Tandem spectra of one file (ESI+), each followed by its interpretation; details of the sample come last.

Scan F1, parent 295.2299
(55.055,20) = C4H7+; (67.055,44) = C5H7+; (69.071,31) = C5H9+; (79.055,30) = C6H7+; (81.034,51) = C5H5O+; (81.071,39) = C6H9+; (93.071,30) = C7H9+; (95.050,30) = C6H7O+; (151.113,38) = C10H15O+; (277.219,100) = C18H29O2+ (loss of H2O).
Annotation: Ion formula C18H31O3+; adduct and structure open. Confidence 1.00. Eluted at 459 s.

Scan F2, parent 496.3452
(57.071,5) = C4H9+; (60.082,14) = C3H10N+; (71.074,5); (86.097,43) = C5H12N+; (104.108,100) = C5H14NO+; (125.001,22) = C2H6O4P+; (184.075,85); (299.260,9) = C18H35O3+; (478.333,8) = C24H49NO6P+ (loss of H2O); (496.344,41) = C24H51NO7P+ precursor.
Annotation: Ion formula C24H51NO7P+; adduct and structure open. Class: Glycerophospholipids. Confidence 1.00. Eluted at 464 s.

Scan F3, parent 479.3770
(55.055,7) = C4H7+; (69.071,15) = C5H9+; (81.071,17) = C6H9+; (95.086,16) = C7H11+; (107.087,7) = C8H11+; (109.102,8) = C8H13+; (165.093,100) = C10H13O2+; (205.125,9) = C13H17O2+; (425.349,10); (443.358,10).
Annotation: C29H51O5+; most likely C29H50O5 as [M+H]+. No structure assigned. Class: Prenol lipids. Confidence 0.97. Eluted at 464 s.
Possible structures for C29H50O5 [M+H]+ (probability): Cc1c(C)c2c(c(C)c1O)CCC(C)(CCCC(C)CCCC(C)(O)CCC(O)C(C)(C)O)O2: 28% | Cc1c(C)c2c(c(C)c1O)CCC(C)(CCCC(CO)CCCC(CO)CCCC(C)CO)O2: 11% | CCC(O)C(O)CCC(C)(O)CCCC(C)CCCC1(C)CCc2c(C)c(O)c(C)c(C)c2O1: 8% | other: 53%

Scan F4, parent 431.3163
(60.045,48) = C2H6NO+; (69.071,23) = C5H9+; (81.071,21) = C6H9+; (106.051,99) = C3H8NO3+; (116.035,45) = C4H6NO3+; (145.062,100) = C5H9N2O3+; (149.098,72) = C10H13O+; (150.101,32); (326.272,81) = C19H36NO3+; (413.305,62) = C22H41N2O5+ (loss of H2O).
Annotation: C22H43N2O6+; most likely C22H42N2O6 as [M+H]+. No structure assigned. Class: Carboxylic acids and derivatives. Confidence 1.00. Eluted at 468 s.
Possible structures for C22H42N2O6 [M+H]+ (probability): N-3-hydroxy-13-methyl-hexadecanoyl glycyl-serine, CC(C)CCCCCCCCCCCC(O)CC(=O)NCC(=O)NC(CO)C(=O)O: 21% | CCCCCCCCCCCCCCC(O)CC(=O)NCC(=O)NC(CO)C(=O)O (in silico): 5% | other: 74%

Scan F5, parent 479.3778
(55.055,10) = C4H7+; (69.071,16) = C5H9+; (81.071,22) = C6H9+; (83.086,10) = C6H11+; (95.087,20) = C7H11+; (109.102,11) = C8H13+; (149.097,11) = C10H13O+; (165.093,100) = C10H13O2+; (205.124,9) = C13H17O2+; (443.354,10) = C29H47O3+ (loss of 2 H2O).
Annotation: C29H51O5+; most likely C29H50O5 as [M+H]+. No structure assigned. Class: Prenol lipids. Confidence 0.97. Eluted at 468 s.
Possible structures for C29H50O5 [M+H]+ (probability): Cc1c(C)c2c(c(C)c1O)CCC(C)(CCCC(C)CCCC(C)(O)CCC(O)C(C)(C)O)O2: 28% | Cc1c(C)c2c(c(C)c1O)CCC(C)(CCCC(CO)CCCC(CO)CCCC(C)CO)O2: 11% | CCC(O)C(O)CCC(C)(O)CCCC(C)CCCC1(C)CCc2c(C)c(O)c(C)c(C)c2O1: 8% | other: 53%

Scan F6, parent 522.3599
(60.082,16) = C3H10N+; (69.071,4); (71.074,5); (86.097,54) = C5H12N+; (104.108,100) = C5H14NO+; (125.001,27) = C2H6O4P+; (149.097,7) = C10H13O+; (184.075,87); (504.349,9) = C26H51NO6P+ (loss of H2O); (522.360,40) = C26H53NO7P+ precursor.
Annotation: Level 3: LPC 18:1 | C26H52NO7P | [M+H]+. Eluted at 469 s.

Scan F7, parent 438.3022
(55.055,10); (69.071,10); (83.086,9) = C6H11+; (84.082,29) = C5H10N+; (98.985,9) = H4O4P+; (155.012,8); (266.286,100) = C18H36N+; (284.297,52) = C18H38NO+; (420.291,35) = C21H43NO5P+ (loss of H2O); (438.301,77) = C21H45NO6P+ precursor.
Annotation: [M+H]+ of C21H44NO6P. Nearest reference: LPE O-16:1; the fit is partial. Belongs to ether lysophosphatidylethanolamine. Eluted at 470 s.

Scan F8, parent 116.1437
(57.070,1); (60.045,1); (70.065,4); (71.086,1); (72.081,3) = C4H10N+ (loss of C3H8); (74.096,42) = C4H12N+ (loss of C3H6); (81.070,1); (98.097,11); (100.112,1); (116.144,100) = C7H18N+ precursor.
Annotation: C7H18N+; most likely C7H17N as [M+H]+. No structure assigned. Class: Organonitrogen compounds. Confidence 0.99. Eluted at 482 s.
Possible structures for C7H17N [M+H]+ (probability): N,N-diethylpropan-2-amine, CCN(CC)C(C)C: 10% | CCCN(CC)CC: 6% | other: 84%

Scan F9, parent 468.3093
(55.055,13) = C4H7+; (57.070,22) = C4H9+; (62.060,29) = C2H8NO+; (71.086,24) = C5H11+; (81.070,10) = C6H9+; (85.101,10) = C6H13+; (109.101,9) = C8H13+; (296.294,14) = C19H38NO+; (327.290,100) = C20H39O3+; (407.255,10) = C20H40O6P+ (loss of C2H7NO).
Annotation: [M+H]+ of LPE 17:0, C22H46NO7P (rule-based lipid annotation). The spectrum gives chain length, not branching or attachment site. Eluted at 482 s.

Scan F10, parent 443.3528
(67.054,12) = C5H7+; (69.070,14) = C5H9+; (81.070,26) = C6H9+; (95.086,21) = C7H11+; (109.101,15) = C8H13+; (149.096,18) = C10H13O+; (165.091,100) = C10H13O2+; (205.123,9) = C13H17O2+; (425.341,11) = C29H45O2+ (loss of H2O); (443.351,21) = C29H47O3+ precursor.
Annotation: Ion formula C29H47O3+; adduct and structure open. Class: Prenol lipids. Confidence 1.00. Eluted at 486 s.

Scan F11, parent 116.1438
(57.070,1); (70.065,3); (72.081,3) = C4H10N+ (loss of C3H8); (74.097,49) = C4H12N+ (loss of C3H6); (81.070,2); (98.097,15); (100.112,2) = C6H14N+ (loss of CH4); (116.144,100) = C7H18N+ precursor.
Annotation: C7H18N+; most likely C7H17N as [M+H]+. No structure assigned. Class: Organonitrogen compounds. Confidence 0.99. Eluted at 487 s.
Possible structures for C7H17N [M+H]+ (probability): N,N-diethylpropan-2-amine, CCN(CC)C(C)C: 10% | CCCN(CC)CC: 6% | other: 84%

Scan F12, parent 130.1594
(57.070,10) = C4H9+ (loss of C4H11N); (74.024,3); (74.096,13) = C4H12N+ (loss of C4H8); (77.999,9); (84.081,2); (87.004,43); (88.112,46) = C5H14N+ (loss of C3H6); (96.009,4); (113.964,10); (130.159,100) = C8H20N+ precursor.
Annotation: Ion formula C8H20N+; adduct and structure open. Class: Organonitrogen compounds. Possibly formed in the source. Confidence 1.00. Eluted at 488 s.

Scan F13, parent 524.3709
(60.081,6) = C3H10N+; (81.070,8) = C6H9+; (86.097,27) = C5H12N+; (95.086,5) = C7H11+; (125.000,16) = C2H6O4P+; (149.096,4) = C10H13O+; (165.091,29) = C10H13O2+; (184.074,100) = C5H15NO4P+; (387.290,32) = C25H39O3+; (425.341,6) = C22H50O5P+ (loss of C4H5NO2).
Annotation: Lipid: LPC 18:0 (C26H54NO7P, [M+H]+). Eluted at 493 s.

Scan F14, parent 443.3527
(69.070,8) = C5H9+; (81.070,16) = C6H9+; (93.070,9) = C7H9+; (95.086,10) = C7H11+; (109.101,14) = C8H13+; (121.101,9) = C9H13+; (149.096,74) = C10H13O+; (165.091,100) = C10H13O2+; (179.070,16) = C10H11O3+; (443.350,11) = C29H47O3+ precursor.
Annotation: Ion formula C29H47O3+; adduct and structure open. Class: Prenol lipids. Confidence 1.00. Eluted at 493 s.
Possible structures (probability): 13'-carboxy-alpha-tocopherol, Cc1c(C)c2c(c(C)c1O)CCC(C)(CCCC(C)CCCC(C)CCCC(C)C(=O)O)O2 as [M+H-H2O]+: 14% | CC(C)=CCCC(C)=CCCC(C)=CCCC(C)(O)CCc1c(C)c(O)c(C)c(C)c1O as [M+H]+: 13% | other: 73%

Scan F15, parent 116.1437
(60.045,1); (70.065,3); (72.081,2) = C4H10N+ (loss of C3H8); (74.097,47) = C4H12N+ (loss of C3H6); (81.070,2); (98.097,12); (100.112,2); (116.144,100) = C7H18N+ precursor.
Annotation: C7H18N+; most likely C7H17N as [M+H]+. No structure assigned. Class: Organonitrogen compounds. Confidence 0.99. Eluted at 495 s.
Possible structures for C7H17N [M+H]+ (probability): N,N-diethylpropan-2-amine, CCN(CC)C(C)C: 10% | CCCN(CC)CC: 6% | other: 84%

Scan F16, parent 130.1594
(57.070,8) = C4H9+ (loss of C4H11N); (74.024,2); (74.097,12) = C4H12N+ (loss of C4H8); (77.999,7); (84.081,2); (87.004,34); (88.112,38) = C5H14N+ (loss of C3H6); (96.009,2); (113.964,6); (130.159,100) = C8H20N+ precursor.
Annotation: Ion formula C8H20N+; adduct and structure open. Class: Organonitrogen compounds. Confidence 1.00. Eluted at 498 s.

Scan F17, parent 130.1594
(57.070,11) = C4H9+ (loss of C4H11N); (74.024,3); (74.097,13) = C4H12N+ (loss of C4H8); (77.999,9); (86.096,3) = C5H12N+ (loss of C3H8); (87.004,40); (88.112,46) = C5H14N+ (loss of C3H6); (96.010,2); (113.964,7); (130.159,100) = C8H20N+ precursor.
Annotation: Ion formula C8H20N+; adduct and structure open. Class: Organonitrogen compounds. Confidence 1.00. Eluted at 502 s.

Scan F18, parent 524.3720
(60.081,15) = C3H10N+; (71.073,4); (86.096,48) = C5H12N+; (95.086,4); (104.107,100) = C5H14NO+; (125.000,23) = C2H6O4P+; (165.091,6) = C10H13O2+; (184.074,85) = C5H15NO4P+; (506.359,9) = C26H53NO6P+ (loss of H2O); (524.372,38) = C26H55NO7P+ precursor.
Annotation: lysophosphatidylcholine; LPC 18:0; C26H54NO7P; [M+H]+. Eluted at 502 s.

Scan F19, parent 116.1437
(57.070,2); (60.045,2); (70.065,4); (71.086,2) = C5H11+ (loss of C2H7N); (72.081,2) = C4H10N+ (loss of C3H8); (74.097,44) = C4H12N+ (loss of C3H6); (81.070,3); (98.097,23); (100.112,2) = C6H14N+ (loss of CH4); (116.144,100) = C7H18N+ precursor.
Annotation: C7H18N+; most likely C7H17N as [M+H]+. No structure assigned. Class: Organonitrogen compounds. Confidence 0.99. Eluted at 504 s.
Possible structures for C7H17N [M+H]+ (probability): N,N-diethylpropan-2-amine, CCN(CC)C(C)C: 10% | CCCN(CC)CC: 6% | other: 84%

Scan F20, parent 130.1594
(57.070,8) = C4H9+ (loss of C4H11N); (74.096,9) = C4H12N+ (loss of C4H8); (77.999,8); (84.081,1); (86.007,1); (86.097,1); (87.004,23); (88.112,39) = C5H14N+ (loss of C3H6); (113.964,5); (130.159,100) = C8H20N+ precursor.
Annotation: Ion formula C8H20N+; adduct and structure open. Class: Organonitrogen compounds. Confidence 1.00. Eluted at 505 s.

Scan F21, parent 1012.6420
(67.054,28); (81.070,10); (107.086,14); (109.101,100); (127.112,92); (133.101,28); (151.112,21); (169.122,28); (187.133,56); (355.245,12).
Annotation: No confident match or formula. Eluted at 507 s.

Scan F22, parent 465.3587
(81.070,17) = C6H9+; (95.086,21) = C7H11+; (109.102,9) = C8H13+; (135.081,9) = C9H11O+; (151.076,100) = C9H11O2+; (167.071,18) = C9H11O3+; (177.091,28) = C11H13O2+; (191.107,52) = C12H15O2+; (205.123,25) = C13H17O2+; (429.337,22) = C28H45O3+ (loss of 2 H2O).
Annotation: Ion formula C28H49O5+; adduct and structure open. Another ion of the same compound would help confirm this. Confidence 0.93. Eluted at 509 s.

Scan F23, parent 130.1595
(57.070,8) = C4H9+ (loss of C4H11N); (70.065,1); (74.024,2); (74.097,11) = C4H12N+ (loss of C4H8); (77.999,5); (86.097,1); (87.004,18); (88.112,39) = C5H14N+ (loss of C3H6); (113.964,5); (130.159,100) = C8H20N+ precursor.
Annotation: Ion formula C8H20N+; adduct and structure open. Class: Organonitrogen compounds. Possibly formed in the source. Confidence 1.00. Eluted at 512 s.

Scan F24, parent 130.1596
(57.070,10) = C4H9+ (loss of C4H11N); (72.081,3) = C4H10N+ (loss of C4H10); (74.024,2); (74.097,11) = C4H12N+ (loss of C4H8); (77.999,4); (84.081,2); (87.004,28); (88.112,40) = C5H14N+ (loss of C3H6); (113.964,5); (130.159,100) = C8H20N+ precursor.
Annotation: Ion formula C8H20N+; adduct and structure open. Class: Organonitrogen compounds. Confidence 1.00. Eluted at 516 s.

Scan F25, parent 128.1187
(55.055,3); (58.065,3); (59.061,6) = C2H7N2+ (loss of C4H7N); (70.065,54) = C4H8N+ (loss of C2H6N2); (82.065,5) = C5H8N+ (loss of CH6N2); (85.035,2); (85.076,25) = C4H9N2+ (loss of C2H5N); (100.076,6); (111.092,100) = C6H11N2+ (loss of NH3); (128.118,12) = C6H14N3+ precursor.
Annotation: C6H14N3+; most likely C6H13N3 as [M+H]+. No structure assigned. Confidence 0.91. Eluted at 517 s.
Possible structures for C6H13N3 [M+H]+ (probability): 2-(2-methyl-4,5-dihydroimidazol-1-yl)ethanamine, CC1=NCCN1CCN: 23% | (2-methyl-1,4,5,6-tetrahydropyrimidin-6-yl)methanamine, CC1=NCCC(CN)N1: 6% | 2,6-dimethyl-1,4,5,6-tetrahydropyrimidin-4-amine, CC1=NC(N)CC(C)N1: 4% | other: 67%

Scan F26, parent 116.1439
(57.070,2) = C4H9+ (loss of C3H9N); (60.045,2); (70.065,5); (71.086,2); (72.081,3) = C4H10N+ (loss of C3H8); (74.097,46) = C4H12N+ (loss of C3H6); (81.070,3); (98.097,29); (100.112,2) = C6H14N+ (loss of CH4); (116.144,100) = C7H18N+ precursor.
Annotation: C7H18N+; most likely C7H17N as [M+H]+. No structure assigned. Class: Organonitrogen compounds. Confidence 0.99. Eluted at 518 s.
Possible structures for C7H17N [M+H]+ (probability): N,N-diethylpropan-2-amine, CCN(CC)C(C)C: 10% | CCCN(CC)CC: 6% | other: 84%

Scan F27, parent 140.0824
(58.029,23) = C2H4NO+ (loss of C4H6N2); (58.066,77) = C3H8N+ (loss of C3H2N2O); (70.065,12) = C4H8N+ (loss of C2H2N2O); (83.061,25) = C4H7N2+ (loss of C2H3NO); (98.072,100) = C4H8N3+ (loss of C2H2O); (99.055,16) = C4H7N2O+ (loss of C2H3N); (116.972,12); (122.072,28) = C6H8N3+ (loss of H2O); (123.092,11); (140.082,32) = C6H10N3O+ precursor.
Annotation: Ion formula C6H10N3O+; adduct and structure open. Confidence 1.00. Eluted at 519 s.

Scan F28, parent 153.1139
(70.065,23) = C4H8N+ (loss of C3H5N3); (85.076,10) = C4H9N2+ (loss of C3H4N2); (89.002,9); (95.061,20) = C5H7N2+ (loss of C2H6N2); (110.072,19) = C5H8N3+ (loss of C2H5N); (111.080,20); (111.092,33) = C6H11N2+ (loss of CH2N2); (112.087,100) = C5H10N3+ (loss of C2H3N); (136.087,25) = C7H10N3+ (loss of NH3); (153.114,95) = C7H13N4+ precursor.
Annotation: Ion formula C7H13N4+; adduct and structure open. Confidence 1.00. Eluted at 520 s.

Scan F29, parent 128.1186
(59.061,8) = C2H7N2+ (loss of C4H7N); (68.050,2); (70.065,49) = C4H8N+ (loss of C2H6N2); (85.076,28) = C4H9N2+ (loss of C2H5N); (100.076,2); (111.092,100) = C6H11N2+ (loss of NH3); (128.119,14) = C6H14N3+ precursor.
Annotation: C6H14N3+; most likely C6H13N3 as [M+H]+. No structure assigned. Confidence 0.91. Eluted at 521 s.
Possible structures for C6H13N3 [M+H]+ (probability): 2-(2-methyl-4,5-dihydroimidazol-1-yl)ethanamine, CC1=NCCN1CCN: 23% | (2-methyl-1,4,5,6-tetrahydropyrimidin-6-yl)methanamine, CC1=NCCC(CN)N1: 6% | 2,6-dimethyl-1,4,5,6-tetrahydropyrimidin-4-amine, CC1=NC(N)CC(C)N1: 4% | other: 67%

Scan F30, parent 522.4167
(69.070,14) = C5H9+; (81.070,10) = C6H9+; (95.086,16) = C7H11+; (109.101,9) = C8H13+; (133.101,9) = C10H13+; (149.096,9) = C10H13O+; (165.091,100) = C10H13O2+; (205.123,13) = C13H17O2+; (441.339,31) = C29H45O3+ (loss of C2H11NO2); (459.347,58) = C29H47O4+ (loss of C2H9NO).
Annotation: C31H56NO5+; most likely C31H52O5 as [M+NH4]+. No structure assigned. Class: Prenol lipids. Confidence 0.94. Eluted at 521 s.

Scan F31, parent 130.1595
(57.070,11) = C4H9+ (loss of C4H11N); (59.061,3); (72.081,10) = C4H10N+ (loss of C4H10); (74.097,12) = C4H12N+ (loss of C4H8); (77.999,6); (85.076,5); (87.004,25); (88.112,36) = C5H14N+ (loss of C3H6); (113.964,4); (130.159,100) = C8H20N+ precursor.
Annotation: Ion formula C8H20N+; adduct and structure open. Class: Organonitrogen compounds. Confidence 0.96. Eluted at 523 s.

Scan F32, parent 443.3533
(67.055,11) = C5H7+; (69.070,16) = C5H9+; (81.070,27) = C6H9+; (95.086,23) = C7H11+; (109.102,17) = C8H13+; (137.097,8) = C9H13O+; (149.096,17) = C10H13O+; (165.091,100) = C10H13O2+; (205.123,10) = C13H17O2+; (443.351,31) = C29H47O3+ precursor.
Annotation: Ion formula C29H47O3+; adduct and structure open. Class: Prenol lipids. Confidence 1.00. Eluted at 523 s.

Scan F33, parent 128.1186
(58.065,3); (59.061,8) = C2H7N2+ (loss of C4H7N); (68.050,3); (70.065,84) = C4H8N+ (loss of C2H6N2); (85.076,28) = C4H9N2+ (loss of C2H5N); (86.060,2); (111.092,100) = C6H11N2+ (loss of NH3); (128.118,13) = C6H14N3+ precursor.
Annotation: C6H14N3+; most likely C6H13N3 as [M+H]+. No structure assigned. Confidence 0.91. Eluted at 524 s.
Possible structures for C6H13N3 [M+H]+ (probability): 2-(2-methyl-4,5-dihydroimidazol-1-yl)ethanamine, CC1=NCCN1CCN: 23% | (2-methyl-1,4,5,6-tetrahydropyrimidin-6-yl)methanamine, CC1=NCCC(CN)N1: 6% | 2,6-dimethyl-1,4,5,6-tetrahydropyrimidin-4-amine, CC1=NC(N)CC(C)N1: 4% | other: 67%

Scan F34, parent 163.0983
(54.034,73) = C3H4N+; (81.045,67) = C4H5N2+ (loss of C4H6N2); (82.053,59); (95.061,9) = C5H7N2+ (loss of C3H4N2); (97.076,4) = C5H9N2+ (loss of C3H2N2); (122.072,100) = C6H8N3+ (loss of C2H3N); (123.079,37); (136.087,21) = C7H10N3+ (loss of HCN); (140.082,9); (163.098,57) = C8H11N4+ precursor.
Annotation: Ion formula C8H11N4+; adduct and structure open. Confidence 1.00. Eluted at 524 s.

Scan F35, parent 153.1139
(70.065,27) = C4H8N+ (loss of C3H5N3); (71.061,13) = C3H7N2+ (loss of C4H6N2); (85.076,16) = C4H9N2+ (loss of C3H4N2); (95.061,22) = C5H7N2+ (loss of C2H6N2); (110.072,34) = C5H8N3+ (loss of C2H5N); (111.080,23); (111.092,28) = C6H11N2+ (loss of CH2N2); (112.087,100) = C5H10N3+ (loss of C2H3N); (136.087,22) = C7H10N3+ (loss of NH3); (153.114,95) = C7H13N4+ precursor.
Annotation: Ion formula C7H13N4+; adduct and structure open. Confidence 1.00. Eluted at 525 s.

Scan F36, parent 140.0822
(57.045,10) = C2H5N2+ (loss of C4H5NO); (58.029,29) = C2H4NO+ (loss of C4H6N2); (58.066,36) = C3H8N+ (loss of C3H2N2O); (70.065,10) = C4H8N+ (loss of C2H2N2O); (71.061,15) = C3H7N2+ (loss of C3H3NO); (83.061,11) = C4H7N2+ (loss of C2H3NO); (98.072,100) = C4H8N3+ (loss of C2H2O); (99.055,18) = C4H7N2O+ (loss of C2H3N); (122.072,33) = C6H8N3+ (loss of H2O); (140.082,28) = C6H10N3O+ precursor.
Annotation: C6H10N3O+; most likely C6H9N3O as [M+H]+. No structure assigned. Class: Organonitrogen compounds. Confidence 0.93. Eluted at 526 s.

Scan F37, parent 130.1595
(57.070,8) = C4H9+ (loss of C4H11N); (59.061,6); (70.065,4); (72.081,21) = C4H10N+ (loss of C4H10); (74.097,13) = C4H12N+ (loss of C4H8); (85.076,8); (87.004,14); (88.112,40) = C5H14N+ (loss of C3H6); (113.071,6); (130.159,100) = C8H20N+ precursor.
Annotation: Ion formula C8H20N+; adduct and structure open. Class: Organonitrogen compounds. Confidence 1.00. Eluted at 527 s.

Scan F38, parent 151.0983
(68.050,5) = C4H6N+ (loss of C3H5N3); (69.045,11) = C3H5N2+ (loss of C4H6N2); (89.060,8); (93.045,8) = C5H5N2+ (loss of C2H6N2); (109.076,7) = C6H9N2+ (loss of CH2N2); (110.072,43) = C5H8N3+ (loss of C2H3N); (111.080,100); (124.087,12) = C6H10N3+ (loss of HCN); (134.072,13) = C7H8N3+ (loss of NH3); (151.098,78) = C7H11N4+ precursor.
Annotation: Ion formula C7H11N4+; adduct and structure open. Confidence 0.99. Eluted at 527 s.

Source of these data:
Source: Mus musculus
Acquired on: Q Exactive
Title: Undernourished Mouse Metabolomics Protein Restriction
